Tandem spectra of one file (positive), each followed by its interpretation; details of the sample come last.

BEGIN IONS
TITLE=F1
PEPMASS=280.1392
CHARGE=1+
216.1234 100 C10H18NO4+ loss of CH2O2 + H2O
262.1279 61 C11H20NO6+ loss of H2O
244.1179 44 C11H18NO5+ loss of 2 H2O
198.1129 34 C10H16NO3+ loss of CH6O4
196.0974 19 C10H14NO3+ loss of CH8O4
84.0811 16
154.0860 15
161.0682 15
130.0862 14
142.0858 13
112.0759 12
127.0389 11 C6H7O3+ loss of C5H15NO4
217.1265 11
97.0291 11 C5H5O2+ loss of C6H17NO5
112.0394 10
143.0578 9
87.0321 8
150.0924 7 C9H12NO+ loss of C2H10O6
END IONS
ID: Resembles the [M+H]+ spectrum of a known compound (CC(C)CC(NC(C=O)C(O)C(O)C(O)CO)C(=O)O, m/z 294.1547); the precursor differs by -CH2. So [M+H]+ of C11H21NO7. The formula is firmer than the structure. Retention time: 0.3 min.

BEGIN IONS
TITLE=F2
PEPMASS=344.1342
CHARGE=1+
280.1180 100 C14H18NO5+ loss of CH2O2 + H2O
148.0762 79 C9H10NO+ loss of C6H12O7
165.0551 67 C9H9O3+ loss of C6H13NO5
308.1140 67 C15H18NO6+ loss of 2 H2O
136.0752 60 C8H10NO+
123.0446 39 C7H7O2+
182.0810 38 C9H12NO3+ loss of C6H10O5
147.0450 38 C9H7O2+ loss of C6H15NO6
105.0344 27 C7H5O+
326.1203 26
309.1155 23
163.0760 20 C10H11O2+ loss of C5H11NO6
166.0573 18
281.1225 18
161.0709 18
107.0498 17 C7H7O+
119.0502 17 C8H7O+
86.0964 15 C5H12N+
END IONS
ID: Composition C15H22NO8+; not identified further. Class: Carboxylic acids and derivatives. Retention time: 0.4 min.

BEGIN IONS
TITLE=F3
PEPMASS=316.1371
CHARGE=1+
149.0594 100 C9H9O2+ loss of C3H14NNaO5
105.0330 40 C7H5O+
316.1380 16 C12H23NNaO7+ precursor
150.0623 11
143.0313 8 C4H8NaO4+ loss of C8H15NO3
201.0592 5
279.1658 5
77.0401 5
166.0515 5
156.9795 5
196.0962 5 C10H14NO3+ loss of C2H9NaO4
106.0388 4
197.0921 4
167.0816 3
122.0785 3
188.0314 3
123.0404 3
END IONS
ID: C12H23NNaO7+; most likely C12H23NO7 as [M+Na]+. No structure assigned. Another ion of the same compound would help confirm this. Retention time: 0.4 min.

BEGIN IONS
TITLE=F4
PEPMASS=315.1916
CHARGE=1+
149.0606 100 C9H9O2+ loss of C6H18N2O3
105.0336 58 C7H5O+
315.1920 25 C15H27N2O5+ precursor
237.1600 14 C13H21N2O2+ loss of C2H6O3
261.1598 12 C15H21N2O2+ loss of 3 H2O
297.1826 9 C15H25N2O4+ loss of H2O
219.1504 9 C13H19N2O+ loss of C2H8O4
279.1657 9
177.1386 8 C11H17N2+ loss of C4H10O5
191.1549 8 C12H19N2+ loss of C3H8O5
150.0641 8
233.1703 6
280.1710 5
106.0354 4
277.1444 4
251.1739 4
181.0179 4
END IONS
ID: Ion C15H27N2O5+; neutral C15H26N2O5, RDBE 4; structure open. Retention time: 2.1 min.

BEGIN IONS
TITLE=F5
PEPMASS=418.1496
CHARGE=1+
151.0393 100 C8H7O3+
303.0867 79 C16H15O6+ loss of C5H9NO2
285.1819 24
139.0376 16
165.0556 16 C9H9O3+
304.0928 12
123.0446 11 C7H7O2+
152.0408 10
147.0433 10 C9H7O2+
285.0746 10 C16H13O5+ loss of C5H11NO3
163.0408 9
193.0497 8 C10H9O4+
116.0698 7 C5H10NO2+
207.0667 7 C11H11O4+
286.1855 7
267.1650 6
181.0501 6 C9H9O4+
118.0837 6
END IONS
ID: Composition C21H24NO8+; not identified further. Retention time: 2.5 min.

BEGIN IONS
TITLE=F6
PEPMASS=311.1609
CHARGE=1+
251.1398 100 C13H19N2O3+ loss of C2H4O2
293.1502 85 C15H21N2O4+ loss of H2O
293.1860 39
311.1606 31 C15H23N2O5+ precursor
123.0566 25
233.1284 19 C13H17N2O2+ loss of C2H6O3
277.1917 16
295.2010 15
193.1332 13 C11H17N2O+ loss of C4H6O4
294.1538 12
169.0859 10 C9H13O3+ loss of C6H10N2O2
99.0809 9 C6H11O+
252.1418 9
207.1486 7 C12H19N2O+ loss of C3H4O4
105.0337 7 C7H5O+
234.1335 7
247.1817 7
265.1927 6
END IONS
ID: Composition C15H23N2O5+; not identified further. Retention time: 3.2 min.

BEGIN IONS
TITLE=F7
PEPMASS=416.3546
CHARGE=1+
416.3544 100 C27H46NO2+ precursor
161.1332 17 C12H17+
273.2233 14 C19H29O+ loss of C8H17NO
398.3452 13
255.2126 13 C19H27+ loss of C8H19NO2
399.3464 6
147.1176 4 C11H15+
274.2274 3
162.1362 3
256.2178 2
159.1191 2
151.1122 2 C10H15O+
145.1014 1 C11H13+
114.0931 1
107.0849 1 C8H11+
121.1032 1
124.1133 1 C8H14N+
185.1296 1
END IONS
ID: Composition C27H46NO2+; not identified further. Retention time: 4.9 min.

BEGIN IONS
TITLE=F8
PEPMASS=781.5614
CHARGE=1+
373.2740 100 C24H37O3+
355.2635 85 C24H35O2+
309.2581 60 C23H33+
391.2846 37 C24H39O4+
374.2779 27
356.2676 23
337.2536 20 C24H33O+
310.2618 14
392.2886 11
338.2567 7
357.2691 4
375.2809 3
327.2682 3
319.2431 3
145.1003 3
215.1801 3
245.1534 2
721.3095 2
END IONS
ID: Composition C48H77O8+; not identified further. Retention time: 5.5 min.

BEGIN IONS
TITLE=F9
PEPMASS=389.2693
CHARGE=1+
325.2528 100 C23H33O+ loss of CH2O2 + H2O
147.1172 86 C11H15+
145.1013 43 C11H13+
213.1642 33 C16H21+ loss of C8H16O4
353.2483 31 C24H33O2+ loss of 2 H2O
326.2560 29
307.2423 24 C23H31+ loss of CH6O4
199.1483 23 C15H19+ loss of C9H18O4
371.2582 21 C24H35O3+ loss of H2O
161.1324 20 C12H17+
159.1172 17 C12H15+
335.2370 15 C24H31O+ loss of 3 H2O
148.1209 14
133.1008 14 C10H13+
157.1016 14 C12H13+
197.1325 14 C15H17+ loss of C9H20O4
105.0693 13 C8H9+
211.1481 13 C16H19+ loss of C8H18O4
END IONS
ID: Composition C24H37O4+; not identified further. Retention time: 5.6 min.

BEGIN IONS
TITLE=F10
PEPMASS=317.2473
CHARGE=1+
109.0650 100 C7H9O+
149.0600 60 C9H9O2+ loss of C12H24
97.0653 55 C6H9O+
159.1168 24 C12H15+ loss of C9H18O2
105.0340 21 C7H5O+
161.1301 17
95.0860 16 C7H11+
107.0852 16 C8H11+
177.1279 16 C12H17O+ loss of C9H16O
299.2401 14
281.2276 14 C21H29+ loss of 2 H2O
317.2459 13 C21H33O2+ precursor
110.0695 13
121.1021 12 C9H13+ loss of C12H20O2
135.1167 12 C10H15+ loss of C11H18O2
81.0694 12 C6H9+
123.0805 12 C8H11O+ loss of C13H22O
131.0870 11
END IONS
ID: C21H33O2+; most likely C21H32O2 as [M+H]+. No structure assigned. Retention time: 5.6 min.
Chance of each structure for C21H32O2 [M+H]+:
- 20-hydroxypregn-4-en-3-one, CC(O)C1CCC2C3CCC4=CC(=O)CCC4(C)C3CCC12C (0.34)
- Calusterone, CC1CC2=CC(=O)CCC2(C)C2CCC3(C)C(CCC3(C)O)C12 (0.08)
- C=C1CCC(O)CC1=CC=C1CCCC2(C)C1CCC2C(C)O (0.07)
- CC1CC2=CC(=O)CCC2(C)C2CCC3(C)C(O)CCC3C12C (0.07)
- Ethyltestosterone, CCC1(O)CCC2C3CCC4=CC(=O)CCC4(C)C3CCC21C (0.04)
- none of these (0.40)

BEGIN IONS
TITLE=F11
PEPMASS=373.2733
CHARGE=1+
149.0593 100 C9H9O2+
105.0333 19 C7H5O+
355.2624 10 C24H35O2+ loss of H2O
213.1632 9 C16H21+ loss of C8H16O3
147.1177 8 C11H15+
337.2525 8 C24H33O+ loss of 2 H2O
150.0613 7
159.1171 5 C12H15+
145.1012 5 C11H13+
261.1840 5 C17H25O2+ loss of C7H12O
161.1321 4 C12H17+
187.1469 4
119.0837 4
227.1829 4
185.1324 4
121.1026 3
133.1020 3
105.0694 3
END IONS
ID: Composition C24H37O3+; not identified further. Retention time: 5.9 min.

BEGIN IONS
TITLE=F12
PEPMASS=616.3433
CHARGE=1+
313.2720 100 C19H37O3+
188.0913 29 C8H14NO4+
532.3014 25
314.2758 19
514.2900 16
540.0037 12
122.0595 12 C7H8NO+
206.1016 11 C8H16NO5+
533.3058 9
140.0699 9 C7H10NO2+
152.0705 8 C8H10NO2+
220.0353 7
294.0700 7
477.9900 6
189.0926 5
170.0794 4
562.3053 4
558.0140 4
END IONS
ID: C27H55NO12P+; most likely C27H54NO12P as [M+H]+. No structure assigned. Retention time: 6.1 min.
Chance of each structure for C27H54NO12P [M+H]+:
- CCCCCCCCCCCCCCCC(=O)OCC(O)COP(=O)(O)OCCNCC1(O)OCC(O)C(O)C1O (0.41)
- CCCCCCCCCCCCCCCC(=O)OC(CO)COP(=O)(O)OCCNCC1(O)OCC(O)C(O)C1O (0.13)
- none of these (0.46)

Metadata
Organism or sample type: Homo sapiens
Mass spectrometer: maXis
Study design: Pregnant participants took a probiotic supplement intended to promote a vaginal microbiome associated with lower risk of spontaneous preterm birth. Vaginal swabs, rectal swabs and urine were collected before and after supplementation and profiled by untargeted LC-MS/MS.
This injection: method: C18 RP-UHPLC, positive, Bruker maXis Impact; treatment: before probiotic supplement; clinical group: pregnant; material: rectal swab
Study: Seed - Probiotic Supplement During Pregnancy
